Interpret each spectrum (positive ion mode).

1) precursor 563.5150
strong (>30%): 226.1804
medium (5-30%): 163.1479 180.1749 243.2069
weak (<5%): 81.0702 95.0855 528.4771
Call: Ion formula probably C35H67N2O3+. Estimated probability 0.65. tR 11.9 min.
Chance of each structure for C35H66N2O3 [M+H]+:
  CCCCCCCCC=CCCCCCCCCCCCC(=O)NC(=O)CCCCCCCCCCCC(N)=O (in silico): 0.18
  not listed: 0.82
Annotated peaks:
  m/z 81.0702 C6H9+
  m/z 95.0855 C7H11+
  m/z 163.1479 C12H19+
  m/z 180.1749 C12H22N+
  m/z 226.1804 C13H24NO2+
  m/z 243.2069 C13H27N2O2+
  m/z 528.4771 C35H62NO2+ loss of H2O + NH3

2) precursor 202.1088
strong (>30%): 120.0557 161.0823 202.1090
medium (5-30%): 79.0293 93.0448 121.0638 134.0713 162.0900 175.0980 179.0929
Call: Ion formula C10H12N5+; adduct and structure open. Estimated probability 0.99. tR 11.9 min.
Annotated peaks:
  m/z 79.0293 C4H3N2+ loss of C6H9N3
  m/z 93.0448 C5H5N2+ loss of C5H7N3
  m/z 120.0557 C6H6N3+ loss of C4H6N2
  m/z 134.0713 C7H8N3+ loss of C3H4N2
  m/z 161.0823 C8H9N4+ loss of C2H3N
  m/z 162.0900 C8H10N4+•
  m/z 175.0980 C9H11N4+ loss of HCN
  m/z 202.1090 C10H12N5+ (precursor)

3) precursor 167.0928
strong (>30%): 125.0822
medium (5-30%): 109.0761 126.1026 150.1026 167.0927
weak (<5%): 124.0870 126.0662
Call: Ion C7H11N4O+, likely [M+H]+ of C7H10N4O; structure open. Class: Organonitrogen compounds. Estimated probability 0.93. tR 11.9 min.
Chance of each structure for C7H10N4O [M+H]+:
  CC(=O)Nc1nc(C)nc(C)n1 (in silico): 0.06
  CC(=O)Nc1nnc(C)c(C)n1 (in silico): 0.05
  N-[6-(methylamino)pyrimidin-4-yl]acetamide, CNc1cc(NC(C)=O)ncn1: 0.04
  not listed: 0.85
Annotated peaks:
  m/z 109.0761 C6H9N2+ loss of CH2N2O
  m/z 124.0870 C6H10N3+ loss of HNCO
  m/z 125.0822 C5H9N4+ loss of C2H2O
  m/z 126.0662 C5H8N3O+ loss of C2H3N
  m/z 167.0927 C7H11N4O+ (precursor)

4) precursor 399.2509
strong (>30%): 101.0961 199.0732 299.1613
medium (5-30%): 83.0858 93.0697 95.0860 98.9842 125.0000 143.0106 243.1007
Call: Level 2: Tri(butoxyethyl)phosphate | C18H39O7P | [M+H]+ | CCCCOCCOP(=O)(OCCOCCCC)OCCOCCCC Stereochemistry is not determined. Belongs to Organic acids and derivatives > Organic phosphoric acids and derivatives. tR 11.9 min.
Annotated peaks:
  m/z 83.0858 C6H11+
  m/z 98.9842 H4O4P+
  m/z 101.0961 C6H13O+ (*CCOCCCC)
  m/z 125.0000 C2H6O4P+
  m/z 143.0106 C2H8O5P+
  m/z 199.0732 C6H16O5P+
  m/z 299.1613 C12H28O6P+ (*OP(=O)(OCCOCCCC)OCCOCCCC)

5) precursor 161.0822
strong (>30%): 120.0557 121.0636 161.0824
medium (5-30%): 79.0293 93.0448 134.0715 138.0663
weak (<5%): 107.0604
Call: Ion formula C8H9N4+; adduct and structure open. Estimated probability 1.00. tR 11.9 min.
Annotated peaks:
  m/z 79.0293 C4H3N2+ loss of C4H6N2
  m/z 93.0448 C5H5N2+ loss of C3H4N2
  m/z 107.0604 C6H7N2+ loss of C2H2N2
  m/z 120.0557 C6H6N3+ loss of C2H3N
  m/z 121.0636 C6H7N3+•
  m/z 134.0715 C7H8N3+ loss of HCN
  m/z 161.0824 C8H9N4+ (precursor)

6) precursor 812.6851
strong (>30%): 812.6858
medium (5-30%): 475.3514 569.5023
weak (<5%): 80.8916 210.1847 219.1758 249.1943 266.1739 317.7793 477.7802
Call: No confident match or formula. tR 11.9 min.

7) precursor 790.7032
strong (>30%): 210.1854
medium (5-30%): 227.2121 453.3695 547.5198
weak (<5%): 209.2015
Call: No confident match or formula. tR 11.9 min.

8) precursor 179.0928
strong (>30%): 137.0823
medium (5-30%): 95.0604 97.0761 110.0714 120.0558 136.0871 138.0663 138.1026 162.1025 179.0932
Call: Ion formula C8H11N4O+; adduct and structure open. Estimated probability 0.96. tR 11.9 min.
Annotated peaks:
  m/z 95.0604 C5H7N2+ loss of C3H4N2O
  m/z 97.0761 C5H9N2+ loss of C3H2N2O
  m/z 110.0714 C5H8N3+ loss of C3H3NO
  m/z 120.0558 C6H6N3+ loss of C2H5NO
  m/z 136.0871 C7H10N3+ loss of HNCO
  m/z 137.0823 C6H9N4+ loss of C2H2O
  m/z 138.0663 C6H8N3O+ loss of C2H3N
  m/z 179.0932 C8H11N4O+ (precursor)

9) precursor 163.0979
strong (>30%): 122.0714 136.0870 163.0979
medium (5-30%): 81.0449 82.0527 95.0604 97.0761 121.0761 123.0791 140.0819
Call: Ion formula C8H11N4+; adduct and structure open. Estimated probability 1.00. tR 11.9 min.
Annotated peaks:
  m/z 81.0449 C4H5N2+ loss of C4H6N2
  m/z 95.0604 C5H7N2+ loss of C3H4N2
  m/z 97.0761 C5H9N2+ loss of C3H2N2
  m/z 121.0761 C7H9N2+ loss of CH2N2
  m/z 122.0714 C6H8N3+ loss of C2H3N
  m/z 123.0791 C6H9N3+•
  m/z 136.0870 C7H10N3+ loss of HCN
  m/z 163.0979 C8H11N4+ (precursor)

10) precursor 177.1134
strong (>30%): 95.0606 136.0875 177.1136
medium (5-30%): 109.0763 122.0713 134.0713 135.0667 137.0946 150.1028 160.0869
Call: Ion formula C9H13N4+; adduct and structure open. Estimated probability 1.00. tR 11.9 min.
Annotated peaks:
  m/z 95.0606 C5H7N2+ loss of C4H6N2
  m/z 109.0763 C6H9N2+ loss of C3H4N2
  m/z 122.0713 C6H8N3+ loss of C3H5N
  m/z 134.0713 C7H8N3+ loss of C2H5N
  m/z 135.0667 C6H7N4+ loss of C3H6
  m/z 136.0875 C7H10N3+ loss of C2H3N
  m/z 137.0946 C7H11N3+•
  m/z 150.1028 C8H12N3+ loss of HCN
  m/z 160.0869 C9H10N3+ loss of NH3
  m/z 177.1136 C9H13N4+ (precursor)

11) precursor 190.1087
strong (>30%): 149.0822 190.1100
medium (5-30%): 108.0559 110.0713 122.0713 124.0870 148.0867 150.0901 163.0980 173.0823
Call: Ion formula C9H12N5+; adduct and structure open. Estimated probability 0.99. tR 12.0 min.
Annotated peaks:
  m/z 108.0559 C5H6N3+ loss of C4H6N2
  m/z 110.0713 C5H8N3+ loss of C4H4N2
  m/z 122.0713 C6H8N3+ loss of C3H4N2
  m/z 124.0870 C6H10N3+ loss of C3H2N2
  m/z 148.0867 C8H10N3+ loss of CH2N2
  m/z 149.0822 C7H9N4+ loss of C2H3N
  m/z 150.0901 C7H10N4+•
  m/z 163.0980 C8H11N4+ loss of HCN
  m/z 173.0823 C9H9N4+ loss of NH3
  m/z 190.1100 C9H12N5+ (precursor)

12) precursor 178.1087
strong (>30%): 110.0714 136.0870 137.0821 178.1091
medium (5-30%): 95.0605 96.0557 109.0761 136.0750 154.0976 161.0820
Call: Ion formula C8H12N5+; adduct and structure open. Estimated probability 1.00. tR 12.0 min.
Annotated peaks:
  m/z 95.0605 C5H7N2+ loss of C3H5N3
  m/z 96.0557 C4H6N3+ loss of C4H6N2
  m/z 109.0761 C6H9N2+ loss of C2H3N3
  m/z 110.0714 C5H8N3+ loss of C3H4N2
  m/z 136.0750 C6H8N4+•
  m/z 136.0870 C7H10N3+ loss of CH2N2
  m/z 137.0821 C6H9N4+ loss of C2H3N
  m/z 161.0820 C8H9N4+ loss of NH3
  m/z 178.1091 C8H12N5+ (precursor)

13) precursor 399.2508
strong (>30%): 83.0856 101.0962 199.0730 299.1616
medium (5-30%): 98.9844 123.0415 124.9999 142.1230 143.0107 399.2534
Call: Tentative: Tri(butoxyethyl)phosphate (C18H39O7P, [M+H]+), CCCCOCCOP(=O)(OCCOCCCC)OCCOCCCC, or a close isomer. (Organic acids and derivatives / Organic phosphoric acids and derivatives). tR 12.0 min.
Annotated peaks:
  m/z 83.0856 C6H11+
  m/z 98.9844 H4O4P+
  m/z 101.0962 C6H13O+
  m/z 124.9999 C2H6O4P+
  m/z 143.0107 C2H8O5P+
  m/z 199.0730 C6H16O5P+
  m/z 299.1616 C12H28O6P+ loss of C6H12O
  m/z 399.2534 C18H40O7P+ (precursor)

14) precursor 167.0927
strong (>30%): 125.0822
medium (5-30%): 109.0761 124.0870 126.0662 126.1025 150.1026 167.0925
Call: Ion C7H11N4O+, likely [M+H]+ of C7H10N4O; structure open. Class: Organonitrogen compounds. Estimated probability 0.90. tR 12.0 min.
Chance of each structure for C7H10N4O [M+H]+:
  CC(=O)Nc1nc(C)nc(C)n1 (in silico): 0.09
  CC(=O)Nc1nnc(C)c(C)n1 (in silico): 0.05
  N-(4-amino-2-methylpyrimidin-5-yl)acetamide, CC(=O)Nc1cnc(C)nc1N: 0.04
  not listed: 0.82
Annotated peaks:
  m/z 109.0761 C6H9N2+ loss of CH2N2O
  m/z 124.0870 C6H10N3+ loss of HNCO
  m/z 125.0822 C5H9N4+ loss of C2H2O
  m/z 126.0662 C5H8N3O+ loss of C2H3N
  m/z 167.0925 C7H11N4O+ (precursor)

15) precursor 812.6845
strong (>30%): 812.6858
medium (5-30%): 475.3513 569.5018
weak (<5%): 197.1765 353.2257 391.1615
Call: No confident match or formula. tR 12.0 min.

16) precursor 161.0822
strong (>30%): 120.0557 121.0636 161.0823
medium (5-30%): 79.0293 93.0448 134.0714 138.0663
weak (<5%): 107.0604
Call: Ion formula C8H9N4+; adduct and structure open. Estimated probability 1.00. tR 12.0 min.
Annotated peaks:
  m/z 79.0293 C4H3N2+ loss of C4H6N2
  m/z 93.0448 C5H5N2+ loss of C3H4N2
  m/z 107.0604 C6H7N2+ loss of C2H2N2
  m/z 120.0557 C6H6N3+ loss of C2H3N
  m/z 121.0636 C6H7N3+•
  m/z 134.0714 C7H8N3+ loss of HCN
  m/z 161.0823 C8H9N4+ (precursor)

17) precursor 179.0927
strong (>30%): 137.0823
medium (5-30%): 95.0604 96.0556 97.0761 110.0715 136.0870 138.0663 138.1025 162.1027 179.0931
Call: Ion formula C8H11N4O+; adduct and structure open. Estimated probability 0.96. tR 12.0 min.
Annotated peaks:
  m/z 95.0604 C5H7N2+ loss of C3H4N2O
  m/z 96.0556 C4H6N3+ loss of C4H5NO
  m/z 97.0761 C5H9N2+ loss of C3H2N2O
  m/z 110.0715 C5H8N3+ loss of C3H3NO
  m/z 136.0870 C7H10N3+ loss of HNCO
  m/z 137.0823 C6H9N4+ loss of C2H2O
  m/z 138.0663 C6H8N3O+ loss of C2H3N
  m/z 179.0931 C8H11N4O+ (precursor)

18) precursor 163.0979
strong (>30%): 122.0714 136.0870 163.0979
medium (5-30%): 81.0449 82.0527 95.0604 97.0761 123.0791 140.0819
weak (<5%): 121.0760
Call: Ion formula C8H11N4+; adduct and structure open. Estimated probability 1.00. tR 12.0 min.
Annotated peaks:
  m/z 81.0449 C4H5N2+ loss of C4H6N2
  m/z 95.0604 C5H7N2+ loss of C3H4N2
  m/z 97.0761 C5H9N2+ loss of C3H2N2
  m/z 121.0760 C7H9N2+ loss of CH2N2
  m/z 122.0714 C6H8N3+ loss of C2H3N
  m/z 123.0791 C6H9N3+•
  m/z 136.0870 C7H10N3+ loss of HCN
  m/z 163.0979 C8H11N4+ (precursor)

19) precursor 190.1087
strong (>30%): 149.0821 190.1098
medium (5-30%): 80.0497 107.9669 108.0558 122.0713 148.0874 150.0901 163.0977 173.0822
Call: Ion formula C9H12N5+; adduct and structure open. Estimated probability 0.99. tR 12.1 min.
Annotated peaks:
  m/z 80.0497 C5H6N+ loss of C4H6N4
  m/z 108.0558 C5H6N3+ loss of C4H6N2
  m/z 122.0713 C6H8N3+ loss of C3H4N2
  m/z 148.0874 C8H10N3+ loss of CH2N2
  m/z 149.0821 C7H9N4+ loss of C2H3N
  m/z 150.0901 C7H10N4+•
  m/z 163.0977 C8H11N4+ loss of HCN
  m/z 173.0822 C9H9N4+ loss of NH3
  m/z 190.1098 C9H12N5+ (precursor)

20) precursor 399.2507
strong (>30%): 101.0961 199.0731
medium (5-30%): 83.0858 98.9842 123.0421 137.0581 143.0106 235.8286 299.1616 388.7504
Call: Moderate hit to Tri(butoxyethyl)phosphate, O(CCOCCCC)P(=O)(OCCOCCCC)OCCOCCCC; C18H39O7P as [M+H]+. The formula is firmer than the structure. Compound class: Organic acids and derivatives > Organic phosphoric acids and derivatives. tR 12.1 min.
Annotated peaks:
  m/z 83.0858 C6H11+
  m/z 98.9842 H4O4P+
  m/z 101.0961 C6H13O+
  m/z 143.0106 C2H8O5P+
  m/z 199.0731 C6H16O5P+
  m/z 299.1616 C12H28O6P+ loss of C6H12O

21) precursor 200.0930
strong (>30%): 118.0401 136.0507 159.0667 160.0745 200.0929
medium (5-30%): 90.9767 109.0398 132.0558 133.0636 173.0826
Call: Ion formula C10H10N5+; adduct and structure open. Estimated probability 0.93. tR 12.1 min.
Annotated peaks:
  m/z 118.0401 C6H4N3+ loss of C4H6N2
  m/z 132.0558 C7H6N3+ loss of C3H4N2
  m/z 133.0636 C7H7N3+•
  m/z 159.0667 C8H7N4+ loss of C2H3N
  m/z 160.0745 C8H8N4+•
  m/z 173.0826 C9H9N4+ loss of HCN
  m/z 200.0929 C10H10N5+ (precursor)

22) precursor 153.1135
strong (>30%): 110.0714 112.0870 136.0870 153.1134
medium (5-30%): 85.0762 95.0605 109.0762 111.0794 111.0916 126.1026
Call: Ion formula C7H13N4+; adduct and structure open. Estimated probability 1.00. tR 12.1 min.
Annotated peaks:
  m/z 85.0762 C4H9N2+ loss of C3H4N2
  m/z 95.0605 C5H7N2+ loss of C2H6N2
  m/z 109.0762 C6H9N2+ loss of CH4N2
  m/z 110.0714 C5H8N3+ loss of C2H5N
  m/z 111.0916 C6H11N2+ loss of CH2N2
  m/z 112.0870 C5H10N3+ loss of C2H3N
  m/z 126.1026 C6H12N3+ loss of HCN
  m/z 136.0870 C7H10N3+ loss of NH3
  m/z 153.1134 C7H13N4+ (precursor)

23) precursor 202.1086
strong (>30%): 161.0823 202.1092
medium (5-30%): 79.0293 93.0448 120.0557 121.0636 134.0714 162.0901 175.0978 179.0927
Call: Ion formula C10H12N5+; adduct and structure open. Estimated probability 0.99. tR 12.1 min.
Annotated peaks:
  m/z 79.0293 C4H3N2+ loss of C6H9N3
  m/z 93.0448 C5H5N2+ loss of C5H7N3
  m/z 120.0557 C6H6N3+ loss of C4H6N2
  m/z 134.0714 C7H8N3+ loss of C3H4N2
  m/z 161.0823 C8H9N4+ loss of C2H3N
  m/z 162.0901 C8H10N4+•
  m/z 175.0978 C9H11N4+ loss of HCN
  m/z 202.1092 C10H12N5+ (precursor)

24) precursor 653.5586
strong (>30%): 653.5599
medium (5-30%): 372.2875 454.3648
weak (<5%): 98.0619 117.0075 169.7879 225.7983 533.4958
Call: Not annotated. tR 12.1 min.

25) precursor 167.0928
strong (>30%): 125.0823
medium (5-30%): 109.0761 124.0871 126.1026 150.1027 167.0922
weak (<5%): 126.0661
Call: Ion C7H11N4O+, likely [M+H]+ of C7H10N4O; structure open. Class: Organonitrogen compounds. Estimated probability 0.90. tR 12.1 min.
Chance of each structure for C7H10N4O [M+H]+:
  CC(=O)Nc1nc(C)nc(C)n1 (in silico): 0.09
  CC(=O)Nc1nnc(C)c(C)n1 (in silico): 0.05
  N-(4-amino-2-methylpyrimidin-5-yl)acetamide, CC(=O)Nc1cnc(C)nc1N: 0.04
  not listed: 0.82
Annotated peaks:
  m/z 109.0761 C6H9N2+ loss of CH2N2O
  m/z 124.0871 C6H10N3+ loss of HNCO
  m/z 125.0823 C5H9N4+ loss of C2H2O
  m/z 126.0661 C5H8N3O+ loss of C2H3N
  m/z 167.0922 C7H11N4O+ (precursor)

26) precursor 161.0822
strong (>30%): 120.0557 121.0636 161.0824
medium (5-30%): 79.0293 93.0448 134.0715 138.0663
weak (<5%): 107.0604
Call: Ion formula C8H9N4+; adduct and structure open. Estimated probability 1.00. tR 12.1 min.
Annotated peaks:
  m/z 79.0293 C4H3N2+ loss of C4H6N2
  m/z 93.0448 C5H5N2+ loss of C3H4N2
  m/z 107.0604 C6H7N2+ loss of C2H2N2
  m/z 120.0557 C6H6N3+ loss of C2H3N
  m/z 121.0636 C6H7N3+•
  m/z 134.0715 C7H8N3+ loss of HCN
  m/z 161.0824 C8H9N4+ (precursor)

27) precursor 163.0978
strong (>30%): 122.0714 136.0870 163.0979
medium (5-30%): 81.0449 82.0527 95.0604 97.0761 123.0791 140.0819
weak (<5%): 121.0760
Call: Ion formula C8H11N4+; adduct and structure open. Estimated probability 1.00. tR 12.1 min.
Annotated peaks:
  m/z 81.0449 C4H5N2+ loss of C4H6N2
  m/z 95.0604 C5H7N2+ loss of C3H4N2
  m/z 97.0761 C5H9N2+ loss of C3H2N2
  m/z 121.0760 C7H9N2+ loss of CH2N2
  m/z 122.0714 C6H8N3+ loss of C2H3N
  m/z 123.0791 C6H9N3+•
  m/z 136.0870 C7H10N3+ loss of HCN
  m/z 163.0979 C8H11N4+ (precursor)

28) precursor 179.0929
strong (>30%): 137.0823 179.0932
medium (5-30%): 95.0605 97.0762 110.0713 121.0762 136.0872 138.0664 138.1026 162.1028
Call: Ion formula C8H11N4O+; adduct and structure open. Estimated probability 0.96. tR 12.2 min.
Annotated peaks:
  m/z 95.0605 C5H7N2+ loss of C3H4N2O
  m/z 97.0762 C5H9N2+ loss of C3H2N2O
  m/z 110.0713 C5H8N3+ loss of C3H3NO
  m/z 121.0762 C7H9N2+ loss of CH2N2O
  m/z 136.0872 C7H10N3+ loss of HNCO
  m/z 137.0823 C6H9N4+ loss of C2H2O
  m/z 138.0664 C6H8N3O+ loss of C2H3N
  m/z 179.0932 C8H11N4O+ (precursor)

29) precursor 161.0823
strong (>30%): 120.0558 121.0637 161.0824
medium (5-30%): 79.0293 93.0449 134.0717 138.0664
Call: Ion formula C8H9N4+; adduct and structure open. Estimated probability 1.00. tR 12.2 min.
Annotated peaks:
  m/z 79.0293 C4H3N2+ loss of C4H6N2
  m/z 93.0449 C5H5N2+ loss of C3H4N2
  m/z 120.0558 C6H6N3+ loss of C2H3N
  m/z 121.0637 C6H7N3+•
  m/z 134.0717 C7H8N3+ loss of HCN
  m/z 161.0824 C8H9N4+ (precursor)

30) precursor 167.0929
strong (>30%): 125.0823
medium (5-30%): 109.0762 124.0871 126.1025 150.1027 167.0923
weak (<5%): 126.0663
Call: Ion C7H11N4O+, likely [M+H]+ of C7H10N4O; structure open. Class: Organonitrogen compounds. Estimated probability 0.93. tR 12.2 min.
Chance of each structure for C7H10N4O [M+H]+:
  CC(=O)Nc1nc(C)nc(C)n1 (in silico): 0.06
  CC(=O)Nc1nnc(C)c(C)n1 (in silico): 0.05
  N-[6-(methylamino)pyrimidin-4-yl]acetamide, CNc1cc(NC(C)=O)ncn1: 0.04
  not listed: 0.85
Annotated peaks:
  m/z 109.0762 C6H9N2+ loss of CH2N2O
  m/z 124.0871 C6H10N3+ loss of HNCO
  m/z 125.0823 C5H9N4+ loss of C2H2O
  m/z 126.0663 C5H8N3O+ loss of C2H3N
  m/z 167.0923 C7H11N4O+ (precursor)

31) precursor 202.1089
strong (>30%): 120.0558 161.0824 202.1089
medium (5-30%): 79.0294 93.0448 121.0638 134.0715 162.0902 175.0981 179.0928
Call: Ion formula C10H12N5+; adduct and structure open. Estimated probability 0.99. tR 12.2 min.
Annotated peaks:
  m/z 79.0294 C4H3N2+ loss of C6H9N3
  m/z 93.0448 C5H5N2+ loss of C5H7N3
  m/z 120.0558 C6H6N3+ loss of C4H6N2
  m/z 134.0715 C7H8N3+ loss of C3H4N2
  m/z 161.0824 C8H9N4+ loss of C2H3N
  m/z 175.0981 C9H11N4+ loss of HCN
  m/z 202.1089 C10H12N5+ (precursor)

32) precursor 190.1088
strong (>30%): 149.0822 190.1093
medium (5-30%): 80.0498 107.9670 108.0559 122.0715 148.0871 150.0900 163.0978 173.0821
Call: Ion formula C9H12N5+; adduct and structure open. Estimated probability 0.99. tR 12.2 min.
Annotated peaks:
  m/z 80.0498 C5H6N+ loss of C4H6N4
  m/z 108.0559 C5H6N3+ loss of C4H6N2
  m/z 122.0715 C6H8N3+ loss of C3H4N2
  m/z 148.0871 C8H10N3+ loss of CH2N2
  m/z 149.0822 C7H9N4+ loss of C2H3N
  m/z 150.0900 C7H10N4+•
  m/z 163.0978 C8H11N4+ loss of HCN
  m/z 173.0821 C9H9N4+ loss of NH3
  m/z 190.1093 C9H12N5+ (precursor)

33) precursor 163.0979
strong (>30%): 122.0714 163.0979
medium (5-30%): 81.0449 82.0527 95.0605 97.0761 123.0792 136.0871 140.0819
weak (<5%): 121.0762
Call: Ion formula C8H11N4+; adduct and structure open. Estimated probability 1.00. tR 12.2 min.
Annotated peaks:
  m/z 81.0449 C4H5N2+ loss of C4H6N2
  m/z 95.0605 C5H7N2+ loss of C3H4N2
  m/z 97.0761 C5H9N2+ loss of C3H2N2
  m/z 121.0762 C7H9N2+ loss of CH2N2
  m/z 122.0714 C6H8N3+ loss of C2H3N
  m/z 123.0792 C6H9N3+•
  m/z 136.0871 C7H10N3+ loss of HCN
  m/z 163.0979 C8H11N4+ (precursor)

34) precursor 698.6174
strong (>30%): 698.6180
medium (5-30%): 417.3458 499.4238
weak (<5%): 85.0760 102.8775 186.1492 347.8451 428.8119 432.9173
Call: Not annotated. tR 12.3 min.

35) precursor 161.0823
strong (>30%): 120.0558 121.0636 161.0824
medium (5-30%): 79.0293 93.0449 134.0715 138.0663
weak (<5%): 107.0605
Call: Ion formula C8H9N4+; adduct and structure open. Estimated probability 1.00. tR 12.3 min.
Annotated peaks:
  m/z 79.0293 C4H3N2+ loss of C4H6N2
  m/z 93.0449 C5H5N2+ loss of C3H4N2
  m/z 107.0605 C6H7N2+ loss of C2H2N2
  m/z 120.0558 C6H6N3+ loss of C2H3N
  m/z 121.0636 C6H7N3+•
  m/z 134.0715 C7H8N3+ loss of HCN
  m/z 161.0824 C8H9N4+ (precursor)

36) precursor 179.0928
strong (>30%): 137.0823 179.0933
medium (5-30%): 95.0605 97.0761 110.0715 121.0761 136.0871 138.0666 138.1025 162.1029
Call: Ion formula C8H11N4O+; adduct and structure open. Estimated probability 0.96. tR 12.3 min.
Annotated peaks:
  m/z 95.0605 C5H7N2+ loss of C3H4N2O
  m/z 97.0761 C5H9N2+ loss of C3H2N2O
  m/z 110.0715 C5H8N3+ loss of C3H3NO
  m/z 121.0761 C7H9N2+ loss of CH2N2O
  m/z 136.0871 C7H10N3+ loss of HNCO
  m/z 137.0823 C6H9N4+ loss of C2H2O
  m/z 138.0666 C6H8N3O+ loss of C2H3N
  m/z 179.0933 C8H11N4O+ (precursor)

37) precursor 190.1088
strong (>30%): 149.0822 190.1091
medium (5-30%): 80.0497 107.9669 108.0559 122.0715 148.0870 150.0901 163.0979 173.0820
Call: Ion formula C9H12N5+; adduct and structure open. Estimated probability 0.99. tR 12.3 min.
Annotated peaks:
  m/z 80.0497 C5H6N+ loss of C4H6N4
  m/z 108.0559 C5H6N3+ loss of C4H6N2
  m/z 122.0715 C6H8N3+ loss of C3H4N2
  m/z 148.0870 C8H10N3+ loss of CH2N2
  m/z 149.0822 C7H9N4+ loss of C2H3N
  m/z 150.0901 C7H10N4+•
  m/z 163.0979 C8H11N4+ loss of HCN
  m/z 173.0820 C9H9N4+ loss of NH3
  m/z 190.1091 C9H12N5+ (precursor)

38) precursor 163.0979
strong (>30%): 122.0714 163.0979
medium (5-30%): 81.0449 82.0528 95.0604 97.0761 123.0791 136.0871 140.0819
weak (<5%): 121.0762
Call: Ion formula C8H11N4+; adduct and structure open. Estimated probability 1.00. tR 12.3 min.
Annotated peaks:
  m/z 81.0449 C4H5N2+ loss of C4H6N2
  m/z 95.0604 C5H7N2+ loss of C3H4N2
  m/z 97.0761 C5H9N2+ loss of C3H2N2
  m/z 121.0762 C7H9N2+ loss of CH2N2
  m/z 122.0714 C6H8N3+ loss of C2H3N
  m/z 123.0791 C6H9N3+•
  m/z 136.0871 C7H10N3+ loss of HCN
  m/z 163.0979 C8H11N4+ (precursor)

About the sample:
Mass spectrometer: Q Exactive
Method: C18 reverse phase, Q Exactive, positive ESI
Run type: blank
Data set: Lab ETNP 2017 and 2018
Repository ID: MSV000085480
